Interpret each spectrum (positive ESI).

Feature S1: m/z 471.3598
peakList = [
    (57.0700, 10, "C4H9+"),
    (69.0698, 11, "C5H9+"),
    (86.0962, 57, "C5H12N+"),
    (116.0526, 20, "C5H10NS+"),
    (140.1067, 11, "C8H14NO+"),
    (146.1171, 22, "C7H16NO2+"),
    (298.2555, 34, "C18H36NS+ loss of C8H15NO3"),
    (368.3513, 15, "C23H46NO2+ loss of C3H5NOS"),
    (454.3337, 10, "C26H48NO3S+ loss of NH3"),
    (471.3601, 100, "C26H51N2O3S+ precursor")
]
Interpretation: Tentative composition C26H51N2O3S+. Confidence 0.66. Elutes at 3.5 min.

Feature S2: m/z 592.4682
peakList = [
    (60.0809, 14),
    (71.0729, 6),
    (86.0962, 36, "C5H12N+"),
    (98.9839, 4),
    (104.1068, 100, "C5H14NO+"),
    (124.9996, 23, "C2H6O4P+"),
    (184.0730, 23, "C5H15NO4P+"),
    (592.4692, 28, "C32H67NO6P+ precursor")
]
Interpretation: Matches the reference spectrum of LPC O-24:1: C32H66NO6P, ion [M+H]+. Double-bond position and branching are not determined. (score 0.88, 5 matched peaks). Elutes at 3.8 min.

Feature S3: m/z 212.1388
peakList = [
    (70.0650, 41, "C4H8N+ loss of C6H10N2O2"),
    (81.0446, 100, "C4H5N2+ loss of C6H13NO2"),
    (86.0960, 38, "C5H12N+ loss of C5H6N2O2"),
    (98.0708, 20, "C4H8N3+ loss of C6H10O2"),
    (125.0708, 76, "C6H9N2O+ loss of C4H9NO"),
    (125.1069, 25, "C7H13N2+ loss of C3H5NO2"),
    (166.1334, 19, "C9H16N3+ loss of CH2O2"),
    (194.0934, 35),
    (195.0761, 83),
    (212.1400, 86, "C10H18N3O2+ precursor")
]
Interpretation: C10H18N3O2+; most likely C10H17N3O2 as [M+H]+. No structure assigned. Confidence 0.92. Elutes at 4.3 min.

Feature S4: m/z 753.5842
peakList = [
    (55.0545, 6, "C4H7+"),
    (56.0498, 6, "C3H6N+"),
    (67.0542, 5, "C5H7+"),
    (71.0729, 19),
    (86.0963, 100, "C5H12N+"),
    (146.9814, 47, "C2H5NaO4P+"),
    (308.2934, 7, "C20H38NO+"),
    (570.5204, 40, "C36H69NNaO2+ loss of C5H14NO4P"),
    (694.5119, 43, "C38H74NNaO6P+ loss of C3H9N"),
    (753.5843, 15, "C41H83N2NaO6P+ precursor")
]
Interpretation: Lipid SM 36:1;O2 (C41H83N2O6P, [M+Na]+); chains and positions are not fixed. Confidence 0.91. Elutes at 5.6 min.

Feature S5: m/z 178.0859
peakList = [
    (88.0215, 27),
    (91.0540, 30, "C7H7+ loss of C3H5NO2"),
    (105.0696, 22, "C8H9+ loss of C2H3NO2"),
    (119.0488, 22, "C8H7O+ loss of C2H5NO"),
    (122.0600, 16, "C7H8NO+ loss of C3H4O"),
    (125.0188, 21),
    (132.0805, 100, "C9H10N+ loss of CH2O2"),
    (150.0911, 14, "C9H12NO+ loss of CO"),
    (155.0297, 14),
    (178.0845, 76, "C10H12NO2+ precursor")
]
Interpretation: The ion is C10H12NO2+. Confidence 0.99. Elutes at 5.8 min.

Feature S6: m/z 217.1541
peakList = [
    (55.0545, 12, "C4H7+ loss of C6H14N2O3"),
    (58.0652, 3, "C3H8N+ loss of C7H13NO3"),
    (70.0650, 12, "C4H8N+ loss of C6H13NO3"),
    (72.0807, 100, "C4H10N+ loss of C6H11NO3"),
    (84.0807, 5, "C5H10N+ loss of C5H11NO3"),
    (86.0963, 18, "C5H12N+ loss of C5H9NO3"),
    (91.0540, 6),
    (146.1172, 7),
    (152.9384, 4),
    (217.1542, 10, "C10H21N2O3+ precursor")
]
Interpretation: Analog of ValylIsoleucine (CCC(C)C(NC(=O)C(N)C(C)C)C(=O)O); mass difference -14.0157, -CH2. (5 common, 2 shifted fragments) That gives C10H20N2O3 ([M+H]+). The scaffold is a hypothesis. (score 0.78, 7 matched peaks). Elutes at 6.0 min.

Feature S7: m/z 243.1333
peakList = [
    (67.0542, 14, "C5H7+ loss of C6H12N2O4"),
    (70.0650, 17, "C4H8N+ loss of C7H11NO4"),
    (81.0698, 17, "C6H9+ loss of C5H10N2O4"),
    (84.0442, 91, "C4H6NO+ loss of C7H13NO3"),
    (86.0962, 100, "C5H12N+ loss of C6H7NO4"),
    (95.0852, 19, "C7H11+ loss of C4H8N2O4"),
    (132.1017, 28, "C6H14NO2+ loss of C5H5NO2"),
    (187.0178, 21),
    (197.1283, 53, "C10H17N2O2+ loss of CH2O2"),
    (243.1355, 15, "C11H19N2O4+ precursor")
]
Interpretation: C11H19N2O4+; most likely C11H18N2O4 as [M+H]+. No structure assigned. Confidence 0.82. Elutes at 6.5 min.
Chance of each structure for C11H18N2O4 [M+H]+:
- 0.06 CC(C)CC1NC(=O)C(CCC(=O)O)NC1=O
- 0.05 3-(5-butan-2-yl-3,6-dioxopiperazin-2-yl)propanoic acid, CCC(C)C1NC(=O)C(CCC(=O)O)NC1=O
- 0.05 Pyroglutamylleucine, CC(C)CC(NC(=O)C1CCC(=O)N1)C(=O)O
- 0.04 PyroglutamylIsoleucine, CCC(C)C(NC(=O)C1CCC(=O)N1)C(=O)O
- 0.80 something else

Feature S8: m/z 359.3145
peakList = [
    (57.0701, 100, "C4H9+"),
    (67.0542, 33, "C5H7+"),
    (71.0854, 71, "C5H11+"),
    (81.0697, 52, "C6H9+"),
    (83.0852, 29, "C6H11+"),
    (85.1009, 37, "C6H13+"),
    (95.0853, 58, "C7H11+"),
    (97.1008, 38, "C7H13+"),
    (109.1009, 35, "C8H13+"),
    (341.3044, 98, "C21H41O3+ loss of H2O")
]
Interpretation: C21H42O4, seen as [M+H]+: MG 18:0. The spectrum gives chain length, not branching or attachment site. Elutes at 6.7 min.

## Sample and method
Source: Mus musculus
MS platform: Q Exactive
Study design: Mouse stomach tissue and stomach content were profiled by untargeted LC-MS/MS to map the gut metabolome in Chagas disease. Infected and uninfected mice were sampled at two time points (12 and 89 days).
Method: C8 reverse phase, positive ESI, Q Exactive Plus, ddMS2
Material: stomach tissue
Data set: Mice GIMap Stomach Positive
